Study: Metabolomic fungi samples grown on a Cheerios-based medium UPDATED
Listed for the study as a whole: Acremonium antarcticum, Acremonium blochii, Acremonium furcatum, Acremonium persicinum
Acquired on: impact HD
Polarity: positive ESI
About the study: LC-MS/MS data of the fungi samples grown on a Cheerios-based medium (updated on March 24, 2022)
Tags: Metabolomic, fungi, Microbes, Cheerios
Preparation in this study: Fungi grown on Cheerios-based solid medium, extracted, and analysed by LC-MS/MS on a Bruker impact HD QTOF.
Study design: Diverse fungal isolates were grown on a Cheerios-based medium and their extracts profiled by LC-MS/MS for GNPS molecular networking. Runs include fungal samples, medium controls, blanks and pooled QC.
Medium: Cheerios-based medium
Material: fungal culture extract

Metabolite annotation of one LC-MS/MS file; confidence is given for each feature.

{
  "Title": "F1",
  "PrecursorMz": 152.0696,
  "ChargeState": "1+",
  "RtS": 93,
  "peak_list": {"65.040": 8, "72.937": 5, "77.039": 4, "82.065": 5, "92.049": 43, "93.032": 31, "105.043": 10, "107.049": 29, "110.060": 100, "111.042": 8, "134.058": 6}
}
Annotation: Likely formula C8H9NO2 ([M+H]+, ion C8H10NO2+). Confidence 0.92.
Candidates for C8H9NO2 [M+H]+, with the chance of each: Acetaminophen, CC(=O)Nc1ccc(O)cc1: 41%; 2-Acetamidophenol, CC(=O)Nc1ccccc1O: 18%; not listed: 41%

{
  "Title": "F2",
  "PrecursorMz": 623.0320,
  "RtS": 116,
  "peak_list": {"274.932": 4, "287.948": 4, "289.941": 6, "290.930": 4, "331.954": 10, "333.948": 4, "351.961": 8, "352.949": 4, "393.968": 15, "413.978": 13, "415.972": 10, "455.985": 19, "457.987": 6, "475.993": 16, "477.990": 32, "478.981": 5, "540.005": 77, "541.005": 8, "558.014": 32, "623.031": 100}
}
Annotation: Unassigned.

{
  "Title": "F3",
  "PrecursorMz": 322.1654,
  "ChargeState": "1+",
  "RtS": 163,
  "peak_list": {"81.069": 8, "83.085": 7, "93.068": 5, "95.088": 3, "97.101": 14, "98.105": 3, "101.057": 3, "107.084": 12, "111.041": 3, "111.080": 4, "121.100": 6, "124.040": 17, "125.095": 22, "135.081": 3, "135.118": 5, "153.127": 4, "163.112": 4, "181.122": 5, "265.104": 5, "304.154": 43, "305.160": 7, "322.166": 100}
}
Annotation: The ion is C17H24NO5+. Confidence 0.97.

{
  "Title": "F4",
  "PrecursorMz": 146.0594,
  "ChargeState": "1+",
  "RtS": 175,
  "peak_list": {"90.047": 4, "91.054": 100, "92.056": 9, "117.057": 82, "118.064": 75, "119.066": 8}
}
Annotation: The ion is C9H8NO+. Confidence 1.00.

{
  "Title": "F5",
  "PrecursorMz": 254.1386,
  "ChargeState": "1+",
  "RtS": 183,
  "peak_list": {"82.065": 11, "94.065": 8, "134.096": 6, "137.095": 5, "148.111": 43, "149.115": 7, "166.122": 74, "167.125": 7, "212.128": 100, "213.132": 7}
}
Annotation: The ion is C13H20NO4+. Confidence 0.99.

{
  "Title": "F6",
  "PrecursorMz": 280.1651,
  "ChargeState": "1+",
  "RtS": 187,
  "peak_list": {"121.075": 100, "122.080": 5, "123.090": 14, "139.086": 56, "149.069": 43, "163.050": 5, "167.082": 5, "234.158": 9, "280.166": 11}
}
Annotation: Likely formula C14H21N3O3 ([M+H]+, ion C14H22N3O3+). Class: Carboxylic acids and derivatives. Confidence 0.98.
Candidates for C14H21N3O3 [M+H]+, with the chance of each: Cc1nc(C)c(C(=O)NC(CC(C)C)C(=O)O)nc1C: 6%; CCC(C)C(NC(=O)c1nc(C)c(C)nc1C)C(=O)O: 4%; not listed: 90%

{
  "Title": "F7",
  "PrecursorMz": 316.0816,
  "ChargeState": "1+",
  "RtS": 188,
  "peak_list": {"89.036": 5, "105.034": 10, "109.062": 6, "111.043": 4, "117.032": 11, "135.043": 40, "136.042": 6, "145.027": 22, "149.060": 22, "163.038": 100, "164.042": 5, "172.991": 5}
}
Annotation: The ion is C16H14NO6+. Confidence 1.00.

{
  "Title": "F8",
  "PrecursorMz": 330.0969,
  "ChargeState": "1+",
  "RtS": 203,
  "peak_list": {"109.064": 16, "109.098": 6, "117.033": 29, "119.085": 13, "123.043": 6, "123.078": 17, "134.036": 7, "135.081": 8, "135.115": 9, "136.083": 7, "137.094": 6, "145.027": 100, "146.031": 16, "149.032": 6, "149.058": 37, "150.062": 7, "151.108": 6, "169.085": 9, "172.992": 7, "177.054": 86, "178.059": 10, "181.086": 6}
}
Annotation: The ion is C17H16NO6+. Confidence 1.00.

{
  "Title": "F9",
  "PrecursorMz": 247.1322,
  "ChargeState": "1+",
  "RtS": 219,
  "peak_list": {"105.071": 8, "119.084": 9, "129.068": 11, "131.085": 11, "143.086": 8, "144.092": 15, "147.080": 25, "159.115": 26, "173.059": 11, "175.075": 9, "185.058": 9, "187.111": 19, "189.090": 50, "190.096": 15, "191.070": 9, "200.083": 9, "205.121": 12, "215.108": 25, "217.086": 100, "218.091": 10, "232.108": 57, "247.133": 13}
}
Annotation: The ion is C15H19O3+. Confidence 1.00.

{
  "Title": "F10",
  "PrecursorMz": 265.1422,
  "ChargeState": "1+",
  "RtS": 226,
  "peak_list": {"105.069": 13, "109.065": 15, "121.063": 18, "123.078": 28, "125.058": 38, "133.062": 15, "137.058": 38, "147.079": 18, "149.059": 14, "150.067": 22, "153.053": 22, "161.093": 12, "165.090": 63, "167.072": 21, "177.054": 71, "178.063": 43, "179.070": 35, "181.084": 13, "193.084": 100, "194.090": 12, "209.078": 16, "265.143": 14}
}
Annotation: The ion is C15H21O4+. Confidence 0.98.

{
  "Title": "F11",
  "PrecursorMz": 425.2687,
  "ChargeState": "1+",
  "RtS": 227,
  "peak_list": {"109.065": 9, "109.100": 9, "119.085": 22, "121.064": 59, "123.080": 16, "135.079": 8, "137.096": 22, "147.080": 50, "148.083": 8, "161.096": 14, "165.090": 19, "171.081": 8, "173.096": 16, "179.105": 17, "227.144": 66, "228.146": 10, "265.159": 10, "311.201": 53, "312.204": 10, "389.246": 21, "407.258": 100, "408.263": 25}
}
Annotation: The ion is C27H37O4+. Confidence 0.93.

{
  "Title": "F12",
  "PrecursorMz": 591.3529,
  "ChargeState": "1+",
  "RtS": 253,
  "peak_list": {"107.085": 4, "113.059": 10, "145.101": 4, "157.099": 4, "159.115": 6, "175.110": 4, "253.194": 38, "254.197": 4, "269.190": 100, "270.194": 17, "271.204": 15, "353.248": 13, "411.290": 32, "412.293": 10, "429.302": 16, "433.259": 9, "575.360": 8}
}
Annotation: The ion is C33H51O9+. Confidence 0.98.
